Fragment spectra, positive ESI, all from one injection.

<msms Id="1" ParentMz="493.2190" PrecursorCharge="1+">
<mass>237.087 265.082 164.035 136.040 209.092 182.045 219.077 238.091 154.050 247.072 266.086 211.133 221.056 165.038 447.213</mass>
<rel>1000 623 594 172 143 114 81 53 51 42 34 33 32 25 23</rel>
<annotation>"C11H13N2O4+" "C12H13N2O5+" "C8H6NO3+" "C7H6NO2+" "C10H13N2O3+" "C8H8NO4+" "C11H11N2O3+" "" "C7H8NO3+" "C12H11N2O4+" "" "" "" "" ""</annotation>
</msms>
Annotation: Composition C24H33N2O9+; not identified further. Likely class: Benzene and substituted derivatives. Confidence 0.99. tR 5.3 min.

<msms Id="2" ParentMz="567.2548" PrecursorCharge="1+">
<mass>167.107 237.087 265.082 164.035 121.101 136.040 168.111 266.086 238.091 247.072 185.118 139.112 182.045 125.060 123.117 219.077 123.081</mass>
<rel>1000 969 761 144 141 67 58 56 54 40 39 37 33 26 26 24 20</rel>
<annotation>"C10H15O2+" "C11H13N2O4+" "C12H13N2O5+" "C8H6NO3+" "C9H13+" "C7H6NO2+" "" "" "" "" "" "" "" "" "" "" ""</annotation>
</msms>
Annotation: Composition C27H39N2O11+; not identified further. Confidence 0.99. tR 5.2 min.

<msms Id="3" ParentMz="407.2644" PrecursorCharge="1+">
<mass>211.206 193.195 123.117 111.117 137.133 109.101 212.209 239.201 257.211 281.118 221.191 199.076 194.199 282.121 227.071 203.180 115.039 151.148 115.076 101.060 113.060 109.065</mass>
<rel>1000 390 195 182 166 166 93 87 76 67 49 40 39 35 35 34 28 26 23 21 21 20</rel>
<annotation>"C14H27O+ (C6H12O7 lost)" "C14H25+" "C9H15+" "C8H15+" "C10H17+" "C8H13+" "" "C15H27O2+ (C5H12O6 lost)" "C15H29O3+ (C5H10O5 lost)" "" "C15H25O+ (C5H14O7 lost)" "" "" "" "" "" "" "" "" "" "" ""</annotation>
</msms>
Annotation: C20H39O8+; most likely C20H38O8 as [M+H]+. No structure assigned. This ion alone may not settle the call. Confidence 0.91. tR 5.2 min.

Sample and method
Species: Streptomyces sp.
Acquired on: Q Exactive
Preparation in this study: Strains grown 14 days at 28 C on solid ISP-2 in 96-deep-well plates, extracted with methanol by sonication, dried, redissolved in 50% methanol. Kinetex C18 UHPLC, Q Exactive, positive mode DDA.
Time: 14 days
Extract: methanol
Medium: ISP-2 agar
Material: culture extract
Method: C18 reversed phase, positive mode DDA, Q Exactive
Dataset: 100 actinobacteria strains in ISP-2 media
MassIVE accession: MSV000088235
